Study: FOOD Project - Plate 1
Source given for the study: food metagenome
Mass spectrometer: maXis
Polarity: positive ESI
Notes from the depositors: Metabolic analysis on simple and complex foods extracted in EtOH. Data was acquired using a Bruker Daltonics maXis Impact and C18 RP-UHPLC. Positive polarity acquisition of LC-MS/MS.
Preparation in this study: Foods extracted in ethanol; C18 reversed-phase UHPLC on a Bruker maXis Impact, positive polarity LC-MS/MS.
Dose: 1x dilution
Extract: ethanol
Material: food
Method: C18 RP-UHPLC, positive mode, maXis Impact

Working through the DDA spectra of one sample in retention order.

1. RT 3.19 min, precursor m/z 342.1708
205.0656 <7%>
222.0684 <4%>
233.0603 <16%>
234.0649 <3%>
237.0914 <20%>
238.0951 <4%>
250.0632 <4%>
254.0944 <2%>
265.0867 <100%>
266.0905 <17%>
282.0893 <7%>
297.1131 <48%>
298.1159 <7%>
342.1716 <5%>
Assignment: Ion C20H24NO4+, likely [M]+ of C20H24NO4; structure open. Class: Aporphines. Estimated probability 0.93.
Peaks: 342.1716 C20H24NO4+ precursor | 297.1131 C18H17O4+ (loss of C2H7N) | 265.0867 C17H13O3+ (loss of C3H11NO) | 237.0914 C16H13O2+
Candidates, with the chance of each: Magnoflorine, COc1cc2c3c(c1[O-])-c1c(ccc(OC)c1O)CC3[N+](C)(C)CC2 as [M+H]+ (19%) | COc1cc2c(cc1O)CC1c3c(cc(O)c(OC)c3-2)CC[N+]1(C)C as [M]+ (4%) | CCN1CCc2cc(OC)c(O)c3c2C1Cc1cc(O)c(OC)cc1-3 as [M+H]+ (4%) | CCN1CCc2cc(O)c(OC)c3c2C1Cc1cc(O)c(OC)cc1-3 as [M+H]+ (3%) | COc1cc2c(cc1O)-c1c(O)c(OC)cc3c1C(C2)[N+](C)(C)CC3 as [M]+ (in silico) (3%) | none of these (67%)

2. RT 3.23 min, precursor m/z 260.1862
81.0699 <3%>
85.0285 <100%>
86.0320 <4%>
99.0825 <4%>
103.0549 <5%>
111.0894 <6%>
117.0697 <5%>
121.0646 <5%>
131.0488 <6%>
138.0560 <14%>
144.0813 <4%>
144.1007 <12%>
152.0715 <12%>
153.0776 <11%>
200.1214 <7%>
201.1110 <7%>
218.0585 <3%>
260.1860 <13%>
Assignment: Composition C13H26NO4+; not identified further. Class: Fatty Acyls. Estimated probability 0.98.
Peaks: 260.1860 C13H26NO4+ precursor | 138.0560 C7H8NO2+ | 131.0488 C9H7O+ | 121.0646 C8H9O+ | 117.0697 C9H9+ | 103.0549 C8H7+ | 85.0285 C4H5O2+

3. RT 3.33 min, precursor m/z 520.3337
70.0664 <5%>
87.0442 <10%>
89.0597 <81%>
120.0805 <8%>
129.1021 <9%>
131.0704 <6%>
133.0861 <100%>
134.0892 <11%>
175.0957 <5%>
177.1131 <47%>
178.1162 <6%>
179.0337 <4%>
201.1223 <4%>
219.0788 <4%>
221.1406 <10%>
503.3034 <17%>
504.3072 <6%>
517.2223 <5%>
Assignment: Composition C22H50NO12+; not identified further. Class: Organooxygen compounds. Estimated probability 1.00.
Peaks: 177.1131 C8H17O4+ | 175.0957 C8H15O4+ | 133.0861 C6H13O3+ | 131.0704 C6H11O3+ | 89.0597 C4H9O2+ | 87.0442 C4H7O2+

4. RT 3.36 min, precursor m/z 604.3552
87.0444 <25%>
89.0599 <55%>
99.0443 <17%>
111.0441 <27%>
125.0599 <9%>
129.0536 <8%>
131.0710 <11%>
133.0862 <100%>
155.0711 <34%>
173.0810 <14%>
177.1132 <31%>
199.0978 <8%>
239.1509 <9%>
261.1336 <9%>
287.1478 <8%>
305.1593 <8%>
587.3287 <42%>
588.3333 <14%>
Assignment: Ion C26H54NO14+, likely [M+NH4]+ of C26H50O14; structure open. Estimated probability 0.95.
Peaks: 587.3287 C26H51O14+ (loss of NH3) | 305.1593 C14H25O7+ | 287.1478 C14H23O6+ | 261.1336 C12H21O6+ | 239.1509 C10H23O6+ | 199.0978 C10H15O4+ | 177.1132 C8H17O4+ | 173.0810 C8H13O4+ | 155.0711 C8H11O3+ | 133.0862 C6H13O3+ | 131.0710 C6H11O3+ | 125.0599 C7H9O2+ | 111.0441 C6H7O2+ | 99.0443 C5H7O2+ | 89.0599 C4H9O2+ | 87.0444 C4H7O2+

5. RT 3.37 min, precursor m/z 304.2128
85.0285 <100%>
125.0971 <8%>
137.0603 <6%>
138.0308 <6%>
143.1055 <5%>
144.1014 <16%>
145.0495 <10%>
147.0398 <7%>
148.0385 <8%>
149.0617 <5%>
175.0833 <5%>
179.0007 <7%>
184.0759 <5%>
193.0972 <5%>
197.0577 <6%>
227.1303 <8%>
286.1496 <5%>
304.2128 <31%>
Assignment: CAR 8:0;O, C15H29NO5, [M+H]+; acylcarnitine by its class-specific fragments. Only the carbons, unsaturation and extra oxygens of the chain are known.
Peaks: 304.2128 C15H30NO5+ precursor | 145.0495 C6H9O4+ | 144.1014 C7H14NO2+ | 137.0603 C8H9O2+ | 125.0971 C8H13O+ | 85.0285 C4H5O2+

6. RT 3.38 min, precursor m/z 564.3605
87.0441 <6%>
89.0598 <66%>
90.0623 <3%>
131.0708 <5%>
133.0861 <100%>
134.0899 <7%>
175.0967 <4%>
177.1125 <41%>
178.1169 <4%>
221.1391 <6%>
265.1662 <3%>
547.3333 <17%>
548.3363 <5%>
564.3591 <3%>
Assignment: dodecaethylene glycol, C24H50O13, [M+NH4]+, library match (level 2). SMILES OCCOCCOCCOCCOCCOCCOCCOCCOCCOCCOCCOCCO. (Organic oxygen compounds > Organooxygen compounds).
Peaks: 564.3591 C24H54NO13+ precursor | 547.3333 C24H51O13+ (loss of NH3) | 265.1662 C12H25O6+ from *CCOCCOCCOCCOCCOCCO | 221.1391 C10H21O5+ from *CCOCCOCCOCCOCCO | 177.1125 C8H17O4+ from *CCOCCOCCOCCO | 175.0967 C8H15O4+ | 133.0861 C6H13O3+ from *CCOCCOCCO | 131.0708 C6H11O3+ | 89.0598 C4H9O2+ from *CCOCCO | 87.0441 C4H7O2+

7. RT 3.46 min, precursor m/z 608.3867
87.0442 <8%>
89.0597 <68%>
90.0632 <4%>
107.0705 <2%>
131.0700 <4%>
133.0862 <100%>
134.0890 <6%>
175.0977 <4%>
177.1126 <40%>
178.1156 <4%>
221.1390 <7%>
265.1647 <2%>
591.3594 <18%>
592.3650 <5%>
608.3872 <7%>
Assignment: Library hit: HO-PEG13-OH; C26H54O14; [M+NH4]+; O(CCOCCO)CCOCCOCCOCCOCCOCCOCCOCCOCCOCCOCCO. Isomers are not excluded.
Peaks: 608.3872 C26H58NO14+ precursor | 265.1647 C12H25O6+ from *CCOCCOCCOCCOCCOCCO | 221.1390 C10H21O5+ from *CCOCCOCCOCCOCCO | 177.1126 C8H17O4+ from *CCOCCOCCOCCO | 133.0862 C6H13O3+ from *CCOCCOCCO | 89.0597 C4H9O2+ from *CCOCCO | 87.0442 C4H7O2+

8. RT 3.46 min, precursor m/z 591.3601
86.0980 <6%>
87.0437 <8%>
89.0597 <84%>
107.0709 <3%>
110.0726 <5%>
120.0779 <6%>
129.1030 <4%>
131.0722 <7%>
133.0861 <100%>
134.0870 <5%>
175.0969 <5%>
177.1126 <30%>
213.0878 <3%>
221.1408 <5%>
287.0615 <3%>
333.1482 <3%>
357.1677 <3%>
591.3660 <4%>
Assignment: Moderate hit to HO-PEG13-OH, OCCOCCOCCOCCOCCOCCOCCOCCOCCOCCOCCOCCOCCO; C26H54O14 as [M+H]+. The formula is firmer than the structure. Possibly an in-source product of 7.
Peaks: 591.3660 C26H55O14+ precursor | 177.1126 C8H17O4+ | 175.0969 C8H15O4+ | 133.0861 C6H13O3+ | 89.0597 C4H9O2+ | 87.0437 C4H7O2+
